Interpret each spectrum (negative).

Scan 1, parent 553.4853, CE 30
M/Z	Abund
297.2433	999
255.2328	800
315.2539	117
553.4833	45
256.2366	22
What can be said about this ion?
The ion is C34H65O5-. Likely class: Fatty Acyls. tR 10.7 min.
Peaks:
  553.4833 precursor
  315.2539 C18H35O4-
  297.2433 C18H33O3-
  255.2328 C16H31O2-

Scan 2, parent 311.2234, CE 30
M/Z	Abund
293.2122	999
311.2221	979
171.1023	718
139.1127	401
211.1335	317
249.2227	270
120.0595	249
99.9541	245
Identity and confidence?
The ion is C18H31O4-. Likely class: Fatty Acyls. May be an in-source fragment. tR 10.7 min.
Peaks:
  311.2221 precursor
  293.2122 C18H29O3- (H2O lost)
  249.2227 C17H29O- (CH2O3 lost)
  211.1335 C12H19O3-
  171.1023 C9H15O3-
  139.1127 C9H15O-

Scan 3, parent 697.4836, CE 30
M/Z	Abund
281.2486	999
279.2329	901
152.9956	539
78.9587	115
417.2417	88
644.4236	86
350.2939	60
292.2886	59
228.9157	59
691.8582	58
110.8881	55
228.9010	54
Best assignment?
Lipid: PA 18:1_18:2 (C39H71O8P, [M-H]-). tR 10.7 min.
Peaks:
  417.2417 C21H38O6P-
  281.2486 C18H33O2-
  279.2329 C18H31O2-
  152.9956 C3H6O5P-
  78.9587 O3P-

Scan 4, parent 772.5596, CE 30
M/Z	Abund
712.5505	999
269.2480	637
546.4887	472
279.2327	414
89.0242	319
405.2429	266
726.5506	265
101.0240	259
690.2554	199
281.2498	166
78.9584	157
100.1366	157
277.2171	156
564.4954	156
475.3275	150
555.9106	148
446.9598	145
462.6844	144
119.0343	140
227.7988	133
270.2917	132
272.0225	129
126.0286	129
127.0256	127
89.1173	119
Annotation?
The ion is C42H78NO11-. Likely class: Sphingolipids. tR 10.7 min.
Peaks:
  726.5506 C41H76NO9- (CH2O2 lost)
  712.5505 C41H76O9-•
  546.4887 C35H64NO3-
  475.3275 C25H47O8-
  405.2429 C27H33O3-
  281.2498 C18H33O2-
  279.2327 C18H31O2-
  277.2171 C18H29O2-
  269.2480 C17H33O2-
  127.0256 C2H7O6-
  119.0343 C4H7O4-
  101.0240 C4H5O3-
  89.0242 C3H5O3-

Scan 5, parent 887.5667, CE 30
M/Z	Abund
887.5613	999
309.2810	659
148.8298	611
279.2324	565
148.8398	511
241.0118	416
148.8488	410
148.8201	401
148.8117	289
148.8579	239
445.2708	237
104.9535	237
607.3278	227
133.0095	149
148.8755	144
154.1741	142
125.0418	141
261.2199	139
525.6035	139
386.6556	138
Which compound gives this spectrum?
[M-H]- of PI 18:2_20:1, C47H85O13P (rule-based lipid annotation). tR 10.7 min.
Peaks:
  887.5613 precursor
  607.3278 C29H52O11P-
  445.2708 C23H42O6P-
  309.2810 C20H37O2-
  279.2324 C18H31O2-
  241.0118 C6H10O8P-

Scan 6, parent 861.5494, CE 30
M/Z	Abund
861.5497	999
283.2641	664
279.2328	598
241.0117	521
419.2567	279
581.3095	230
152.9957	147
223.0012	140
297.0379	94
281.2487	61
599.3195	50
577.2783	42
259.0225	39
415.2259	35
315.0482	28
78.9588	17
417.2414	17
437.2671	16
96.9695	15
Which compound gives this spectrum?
[M-H]- of PI 18:0_18:2, C45H83O13P (rule-based lipid annotation). tR 10.8 min.
Peaks:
  861.5497 precursor
  599.3195 C27H52O12P-
  581.3095 C27H50O11P-
  577.2783 C27H46O11P-
  419.2567 C21H40O6P-
  315.0482 C9H16O10P-
  297.0379 C9H14O9P-
  283.2641 C18H35O2-
  281.2487 C18H33O2-
  279.2328 C18H31O2-
  259.0225 C6H12O9P-
  241.0117 C6H10O8P-
  223.0012 C6H8O7P-
  152.9957 C3H6O5P-

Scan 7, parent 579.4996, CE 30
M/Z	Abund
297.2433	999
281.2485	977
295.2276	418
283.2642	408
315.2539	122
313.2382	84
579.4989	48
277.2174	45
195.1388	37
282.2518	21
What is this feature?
Tentative composition C36H67O5-. tR 10.8 min.
Peaks:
  579.4989 precursor
  315.2539 C18H35O4-
  313.2382 C18H33O4-
  297.2433 C18H33O3-
  295.2276 C18H31O3-
  283.2642 C18H35O2-
  281.2485 C18H33O2-
  277.2174 C18H29O2-

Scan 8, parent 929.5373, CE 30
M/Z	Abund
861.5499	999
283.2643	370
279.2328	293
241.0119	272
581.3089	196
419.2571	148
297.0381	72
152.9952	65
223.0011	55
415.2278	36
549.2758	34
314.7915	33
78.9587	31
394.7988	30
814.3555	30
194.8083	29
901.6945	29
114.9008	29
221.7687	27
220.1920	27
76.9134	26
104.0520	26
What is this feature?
[M-H+HCOONa]- of PI 36:2, C45H83O13P. Another ion of the same compound would help confirm this. tR 10.8 min.
Peaks:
  283.2643 C18H35O2-
  279.2328 C18H31O2-

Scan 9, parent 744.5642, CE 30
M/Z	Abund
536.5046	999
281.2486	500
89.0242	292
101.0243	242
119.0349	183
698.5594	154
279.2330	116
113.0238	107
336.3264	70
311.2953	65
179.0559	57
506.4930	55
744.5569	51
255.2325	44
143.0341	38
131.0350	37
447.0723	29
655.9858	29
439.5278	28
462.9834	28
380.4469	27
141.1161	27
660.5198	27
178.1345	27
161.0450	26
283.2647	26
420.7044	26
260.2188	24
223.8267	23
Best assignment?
The ion is C41H78NO10-. Likely class: Sphingolipids. tR 10.8 min.
Peaks:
  744.5569 precursor
  698.5594 C40H76NO8- (CH2O2 lost)
  536.5046 C34H66NO3-
  506.4930 C33H64NO2-
  336.3264 C22H42NO-
  311.2953 C20H39O2-
  281.2486 C18H33O2-
  279.2330 C18H31O2-
  255.2325 C16H31O2-
  179.0559 C6H11O6-
  119.0349 C4H7O4-
  113.0238 C5H5O3-
  101.0243 C4H5O3-
  89.0242 C3H5O3-

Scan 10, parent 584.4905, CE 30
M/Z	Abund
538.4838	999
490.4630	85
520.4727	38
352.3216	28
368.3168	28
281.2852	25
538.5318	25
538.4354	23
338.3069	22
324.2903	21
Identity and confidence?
The ion is C34H66NO6-. tR 10.8 min.
Peaks:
  538.4838 C33H64NO4- (CH2O2 lost)
  490.4630 C32H60NO2- (C2H6O4 lost)

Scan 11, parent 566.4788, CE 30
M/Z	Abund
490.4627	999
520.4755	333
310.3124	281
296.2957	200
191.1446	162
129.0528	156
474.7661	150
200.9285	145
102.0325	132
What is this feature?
Tentative composition C34H64NO5-. tR 10.9 min.
Peaks:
  520.4755 C33H62NO3- (CH2O2 lost)
  490.4627 C32H60NO2- (C2H4O3 lost)
  310.3124 C20H40NO-
  296.2957 C19H38NO-
  191.1446 C13H19O-

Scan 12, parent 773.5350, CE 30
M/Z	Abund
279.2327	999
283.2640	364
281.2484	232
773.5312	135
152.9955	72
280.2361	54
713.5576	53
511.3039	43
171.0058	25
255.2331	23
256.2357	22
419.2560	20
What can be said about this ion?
PG 36:2, C42H79O10P, [M-H]-; phosphatidylglycerol (or its isomer BMP) by its class-specific fragments. tR 10.9 min.
Peaks:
  773.5312 precursor
  511.3039 C24H48O9P-
  283.2640 C18H35O2-
  281.2484 C18H33O2-
  279.2327 C18H31O2-
  152.9955 C3H6O5P-

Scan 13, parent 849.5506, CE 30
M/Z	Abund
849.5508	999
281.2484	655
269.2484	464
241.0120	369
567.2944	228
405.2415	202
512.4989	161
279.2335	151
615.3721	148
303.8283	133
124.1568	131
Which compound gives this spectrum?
[M-H]- of PI 17:0_18:1, C44H83O13P (rule-based lipid annotation). tR 10.9 min.
Peaks:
  849.5508 precursor
  567.2944 C26H48O11P-
  281.2484 C18H33O2-
  279.2335 C18H31O2-
  269.2484 C17H33O2-
  241.0120 C6H10O8P-

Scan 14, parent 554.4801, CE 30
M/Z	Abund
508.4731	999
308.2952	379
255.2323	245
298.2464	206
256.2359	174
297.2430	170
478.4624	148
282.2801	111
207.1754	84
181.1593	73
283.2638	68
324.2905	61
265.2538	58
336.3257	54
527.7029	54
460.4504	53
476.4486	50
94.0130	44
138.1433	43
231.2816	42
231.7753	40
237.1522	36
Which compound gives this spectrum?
The ion is C33H64NO5-. tR 10.9 min.
Peaks:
  508.4731 C32H62NO3- (CH2O2 lost)
  478.4624 C31H60NO2- (C2H4O3 lost)
  476.4486 C31H58NO2- (C2H6O3 lost)
  460.4504 C31H58NO- (C2H6O4 lost)
  336.3257 C22H42NO-
  324.2905 C20H38NO2-
  308.2952 C20H38NO-
  297.2430 C18H33O3-
  283.2638 C18H35O2-
  282.2801 C18H36NO-
  265.2538 C18H33O-
  255.2323 C16H31O2-
  207.1754 C14H23O-
  181.1593 C12H21O-

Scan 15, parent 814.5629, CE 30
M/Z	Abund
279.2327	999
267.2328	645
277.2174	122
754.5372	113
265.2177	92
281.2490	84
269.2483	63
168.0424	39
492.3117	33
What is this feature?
Head-group and chain ions give phosphatidylcholine: PC 17:1_18:2, C43H80NO8P, [M+HCOO]-. tR 10.9 min.
Peaks:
  754.5372 C42H77NO8P- (C2H4O2 lost)
  281.2490 C18H33O2-
  279.2327 C18H31O2-
  277.2174 C18H29O2-
  269.2483 C17H33O2-
  267.2328 C17H31O2-
  265.2177 C17H29O2-

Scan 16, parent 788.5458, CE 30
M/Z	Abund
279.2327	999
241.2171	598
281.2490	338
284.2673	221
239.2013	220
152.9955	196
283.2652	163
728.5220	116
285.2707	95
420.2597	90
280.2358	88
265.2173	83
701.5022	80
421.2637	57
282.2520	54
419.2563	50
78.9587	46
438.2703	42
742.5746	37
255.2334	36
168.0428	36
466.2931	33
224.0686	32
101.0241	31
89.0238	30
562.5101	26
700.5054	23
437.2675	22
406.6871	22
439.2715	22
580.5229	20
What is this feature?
[M+HCOO]- of PC 33:2, C41H78NO8P (rule-based lipid annotation). Only the total of carbons and double bonds is known. tR 11.0 min.
Peaks:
  728.5220 C40H75NO8P- (C2H4O2 lost)
  419.2563 C21H40O6P-
  283.2652 C18H35O2-
  281.2490 C18H33O2-
  279.2327 C18H31O2-
  265.2173 C17H29O2-
  241.2171 C15H29O2-
  239.2013 C15H27O2-
  152.9955 C3H6O5P-
  78.9587 O3P-

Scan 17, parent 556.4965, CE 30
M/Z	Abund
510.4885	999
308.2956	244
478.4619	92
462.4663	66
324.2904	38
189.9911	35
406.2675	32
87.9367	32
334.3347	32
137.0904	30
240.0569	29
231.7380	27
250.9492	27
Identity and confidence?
The ion is C33H66NO5-. tR 11.0 min.
Peaks:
  510.4885 C32H64NO3- (CH2O2 lost)
  478.4619 C31H60NO2- (C2H6O3 lost)
  462.4663 C31H60NO- (C2H6O4 lost)
  308.2956 C20H38NO-

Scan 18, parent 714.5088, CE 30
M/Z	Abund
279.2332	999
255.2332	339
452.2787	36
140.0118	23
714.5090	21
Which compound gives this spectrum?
Level 3: PE 16:0_18:2 | C39H74NO8P | [M-H]-. Chain lengths come from the fragments; sn-positions and double-bond positions are open. tR 11.0 min.
Peaks:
  714.5090 precursor
  279.2332 C18H31O2-
  255.2332 C16H31O2-

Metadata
Organism: Helicoverpa armigera
MS platform: Thermo Fusion Tribrid Orbitrap
Preparation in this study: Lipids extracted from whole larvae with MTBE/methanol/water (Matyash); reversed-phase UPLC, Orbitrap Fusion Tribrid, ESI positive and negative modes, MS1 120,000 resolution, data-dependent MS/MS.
Material: whole larvae
Time: early response (0.5-6 h)
Treatment: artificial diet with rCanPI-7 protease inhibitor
Medium: artificial diet
Method: negative mode
Project: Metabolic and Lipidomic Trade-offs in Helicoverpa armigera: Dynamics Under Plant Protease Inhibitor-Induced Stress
